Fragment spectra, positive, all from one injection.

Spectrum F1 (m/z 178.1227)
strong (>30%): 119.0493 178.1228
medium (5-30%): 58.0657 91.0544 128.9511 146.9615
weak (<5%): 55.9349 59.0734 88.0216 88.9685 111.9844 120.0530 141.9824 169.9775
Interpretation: The ion is C11H16NO+. (p = 1.00). RT 17 s.
Peak assignments: 58.0657 = C3H8N+ | 91.0544 = C7H7+ | 119.0493 = C8H7O+ | 178.1228 = C11H16NO+ precursor
Candidates for C11H16NO [M]+, with the chance of each: 30% (2-formylphenyl)methyl-trimethylazanium, C[N+](C)(C)Cc1ccccc1C=O | 17% trimethyl-(4-methylbenzoyl)azanium, Cc1ccc(C(=O)[N+](C)(C)C)cc1 | 5% (4-formylphenyl)methyl-trimethylazanium, C[N+](C)(C)Cc1ccc(C=O)cc1 | 5% trimethyl(phenacyl)azanium, C[N+](C)(C)CC(=O)c1ccccc1 | 4% (3-formylphenyl)methyl-trimethylazanium, C[N+](C)(C)Cc1cccc(C=O)c1 | 39% none of these

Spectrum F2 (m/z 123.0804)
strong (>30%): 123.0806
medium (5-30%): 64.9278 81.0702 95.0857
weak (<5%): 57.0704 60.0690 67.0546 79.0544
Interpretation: The ion is C8H11O+. (p = 1.00). RT 161 s.
Peak assignments: 57.0704 = C4H9+ | 67.0546 = C5H7+ | 79.0544 = C6H7+ | 81.0702 = C6H9+ | 95.0857 = C7H11+ | 123.0806 = C8H11O+ precursor

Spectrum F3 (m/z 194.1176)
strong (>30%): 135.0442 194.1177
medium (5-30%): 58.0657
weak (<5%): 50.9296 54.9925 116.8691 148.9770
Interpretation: Ion C11H16NO2+, likely [M+H]+ of C11H15NO2; structure open. (p = 0.95). RT 166 s.
Peak assignments: 58.0657 = C3H8N+ | 135.0442 = C8H7O2+ | 194.1177 = C11H16NO2+ precursor
Candidates for C11H15NO2 [M+H]+, with the chance of each: 20% 1,3-Benzodioxolylbutanamine, CCC(N)Cc1ccc2c(c1)OCO2 | 5% 3-[[ethyl(methyl)amino]methyl]benzoic acid, CCN(C)Cc1cccc(C(=O)O)c1 | 75% none of these

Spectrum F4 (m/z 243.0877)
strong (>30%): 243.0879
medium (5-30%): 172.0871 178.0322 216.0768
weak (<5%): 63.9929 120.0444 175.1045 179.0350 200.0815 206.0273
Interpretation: [M+H]+ of C12H10N4O2: lumichrome, Cc1cc2nc3[nH]c(=O)[nH]c(=O)c3nc2cc1C. Likely class: Pteridines and derivatives. (p = 0.90). RT 196 s.
Peak assignments: 120.0444 = C7H6NO+ | 172.0871 = C10H10N3+ | 200.0815 = C11H10N3O+ | 216.0768 = C11H10N3O2+ | 243.0879 = C12H11N4O2+ precursor
Candidates for C12H10N4O2 [M+H]+, with the chance of each: 90% lumichrome, Cc1cc2nc3[nH]c(=O)[nH]c(=O)c3nc2cc1C | 10% none of these

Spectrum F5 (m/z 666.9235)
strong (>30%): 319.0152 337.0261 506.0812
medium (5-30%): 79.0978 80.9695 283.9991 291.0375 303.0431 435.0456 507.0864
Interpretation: Unknown. RT 218 s.

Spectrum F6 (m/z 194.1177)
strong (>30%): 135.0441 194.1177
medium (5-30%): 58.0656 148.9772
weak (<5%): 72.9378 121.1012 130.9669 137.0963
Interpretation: Ion C11H16NO2+, likely [M+H]+ of C11H15NO2; structure open. (p = 0.95). RT 226 s.
Peak assignments: 58.0656 = C3H8N+ | 121.1012 = C9H13+ | 135.0441 = C8H7O2+ | 137.0963 = C9H13O+ | 194.1177 = C11H16NO2+ precursor
Candidates for C11H15NO2 [M+H]+, with the chance of each: 20% 1,3-Benzodioxolylbutanamine, CCC(N)Cc1ccc2c(c1)OCO2 | 3% 3-[[ethyl(methyl)amino]methyl]benzoic acid, CCN(C)Cc1cccc(C(=O)O)c1 | 3% CNC(C)Cc1cccc(C(=O)O)c1 (in silico) | 74% none of these

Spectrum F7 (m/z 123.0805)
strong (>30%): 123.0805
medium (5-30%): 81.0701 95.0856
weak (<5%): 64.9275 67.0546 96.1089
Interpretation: Ion C8H11O+, likely [M+H]+ of C8H10O; structure open. (p = 0.96). RT 252 s.
Peak assignments: 67.0546 = C5H7+ | 81.0701 = C6H9+ | 95.0856 = C7H11+ | 123.0805 = C8H11O+ precursor
Candidates for C8H10O [M+H]+, with the chance of each: 9% 4-Ethylphenol, CCc1ccc(O)cc1 | 4% 2-Phenylethanol, OCCc1ccccc1 | 3% 2-Ethylphenol, CCc1ccccc1O | 3% 2-Methylbenzyl alcohol, Cc1ccccc1CO | 81% none of these

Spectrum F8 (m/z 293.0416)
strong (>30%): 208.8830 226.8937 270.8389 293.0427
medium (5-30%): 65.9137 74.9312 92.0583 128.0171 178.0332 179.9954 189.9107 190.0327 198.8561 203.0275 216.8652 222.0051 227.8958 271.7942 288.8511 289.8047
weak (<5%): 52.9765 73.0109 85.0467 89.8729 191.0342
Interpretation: No annotation. RT 262 s.

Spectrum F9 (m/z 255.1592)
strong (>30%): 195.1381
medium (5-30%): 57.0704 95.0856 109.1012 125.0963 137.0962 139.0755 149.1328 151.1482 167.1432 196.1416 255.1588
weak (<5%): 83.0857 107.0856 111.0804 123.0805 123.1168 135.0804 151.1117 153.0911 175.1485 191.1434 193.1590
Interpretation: The ion is C14H23O4+. (p = 0.99). RT 285 s.
Peak assignments: 57.0704 = C4H9+ | 95.0856 = C7H11+ | 109.1012 = C8H13+ | 125.0963 = C8H13O+ | 135.0804 = C9H11O+ | 137.0962 = C9H13O+ | 139.0755 = C8H11O2+ | 149.1328 = C11H17+ | 151.1482 = C11H19+ | 167.1432 = C11H19O+ | 191.1434 = C13H19O+ | 193.1590 = C13H21O+ | 195.1381 = C12H19O2+ | 255.1588 = C14H23O4+ precursor

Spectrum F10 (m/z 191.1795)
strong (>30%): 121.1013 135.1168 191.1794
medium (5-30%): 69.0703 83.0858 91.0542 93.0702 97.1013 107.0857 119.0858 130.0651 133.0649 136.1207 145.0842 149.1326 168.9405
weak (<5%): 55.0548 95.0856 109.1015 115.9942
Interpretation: The ion is C14H23+. (p = 1.00). RT 327 s.
Peak assignments: 55.0548 = C4H7+ | 69.0703 = C5H9+ | 83.0858 = C6H11+ | 91.0542 = C7H7+ | 93.0702 = C7H9+ | 95.0856 = C7H11+ | 97.1013 = C7H13+ | 107.0857 = C8H11+ | 109.1015 = C8H13+ | 119.0858 = C9H11+ | 121.1013 = C9H13+ | 135.1168 = C10H15+ | 149.1326 = C11H17+ | 191.1794 = C14H23+ precursor

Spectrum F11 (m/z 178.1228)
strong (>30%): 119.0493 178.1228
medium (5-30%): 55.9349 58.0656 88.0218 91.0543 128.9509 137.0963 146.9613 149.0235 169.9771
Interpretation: The ion is C11H16NO+. (p = 1.00). RT 353 s.
Peak assignments: 58.0656 = C3H8N+ | 91.0543 = C7H7+ | 119.0493 = C8H7O+ | 137.0963 = C9H13O+ | 178.1228 = C11H16NO+ precursor
Candidates for C11H16NO [M]+, with the chance of each: 24% (2-formylphenyl)methyl-trimethylazanium, C[N+](C)(C)Cc1ccccc1C=O | 14% trimethyl(phenacyl)azanium, C[N+](C)(C)CC(=O)c1ccccc1 | 10% (3-formylphenyl)methyl-trimethylazanium, C[N+](C)(C)Cc1cccc(C=O)c1 | 6% (4-formylphenyl)methyl-trimethylazanium, C[N+](C)(C)Cc1ccc(C=O)cc1 | 46% none of these

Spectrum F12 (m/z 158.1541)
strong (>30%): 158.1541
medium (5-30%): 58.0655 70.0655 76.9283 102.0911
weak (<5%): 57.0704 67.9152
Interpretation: Ion C9H20NO+, likely [M+H]+ of C9H19NO; structure open. (p = 0.95). RT 518 s.
Peak assignments: 57.0704 = C4H9+ | 58.0655 = C3H8N+ | 70.0655 = C4H8N+ | 102.0911 = C5H12NO+ | 158.1541 = C9H20NO+ precursor

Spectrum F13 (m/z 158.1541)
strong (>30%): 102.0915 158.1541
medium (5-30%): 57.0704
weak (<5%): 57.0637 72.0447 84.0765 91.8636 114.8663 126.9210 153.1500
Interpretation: Ion C9H20NO+, likely [M+H]+ of C9H19NO; structure open. (p = 0.95). RT 578 s.
Peak assignments: 57.0704 = C4H9+ | 72.0447 = C3H6NO+ | 102.0915 = C5H12NO+ | 158.1541 = C9H20NO+ precursor

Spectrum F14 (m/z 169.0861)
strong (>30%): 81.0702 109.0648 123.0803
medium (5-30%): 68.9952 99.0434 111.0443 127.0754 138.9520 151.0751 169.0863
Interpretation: Ion C9H13O3+, likely [M+H]+ of C9H12O3; structure open. (p = 0.95). RT 606 s.
Peak assignments: 81.0702 = C6H9+ | 99.0434 = C5H7O2+ | 109.0648 = C7H9O+ | 111.0443 = C6H7O2+ | 123.0803 = C8H11O+ | 127.0754 = C7H11O2+ | 151.0751 = C9H11O2+ | 169.0863 = C9H13O3+ precursor
Candidates for C9H12O3 [M+H]+, with the chance of each: 40% 3-methyl-2-(3-oxobutyl)-2H-furan-5-one, CC(=O)CCC1OC(=O)C=C1C | 10% 3,5-dimethyl-5-(2-oxopropyl)furan-2-one, CC(=O)CC1(C)C=C(C)C(=O)O1 | 5% CC(=O)CCC1=C(C)COC1=O (in silico) | 45% none of these

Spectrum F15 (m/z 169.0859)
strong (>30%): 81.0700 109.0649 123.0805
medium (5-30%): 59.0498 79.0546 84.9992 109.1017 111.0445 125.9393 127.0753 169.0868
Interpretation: Ion C9H13O3+, likely [M+H]+ of C9H12O3; structure open. (p = 0.95). RT 636 s.
Peak assignments: 59.0498 = C3H7O+ | 79.0546 = C6H7+ | 81.0700 = C6H9+ | 109.0649 = C7H9O+ | 111.0445 = C6H7O2+ | 123.0805 = C8H11O+ | 127.0753 = C7H11O2+ | 169.0868 = C9H13O3+ precursor
Candidates for C9H12O3 [M+H]+, with the chance of each: 40% 3-methyl-2-(3-oxobutyl)-2H-furan-5-one, CC(=O)CCC1OC(=O)C=C1C | 10% 3,5-dimethyl-5-(2-oxopropyl)furan-2-one, CC(=O)CC1(C)C=C(C)C(=O)O1 | 5% CC(=O)CCC1=C(C)COC1=O (in silico) | 45% none of these

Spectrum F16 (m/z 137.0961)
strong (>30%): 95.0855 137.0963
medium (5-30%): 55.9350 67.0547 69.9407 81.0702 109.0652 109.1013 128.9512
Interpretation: The ion is C9H13O+. (p = 1.00). RT 637 s.
Peak assignments: 67.0547 = C5H7+ | 81.0702 = C6H9+ | 95.0855 = C7H11+ | 109.0652 = C7H9O+ | 109.1013 = C8H13+ | 137.0963 = C9H13O+ precursor

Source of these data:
Acquired on: Q Exactive
Preparation in this study: Methanol extraction of cultures; C18 reversed-phase UHPLC, Thermo Q Exactive, positive polarity data-dependent LC-MS/MS.
Treatment: iron added
Run type: standard
Study: Cheese culture extracts 20190516
Accession: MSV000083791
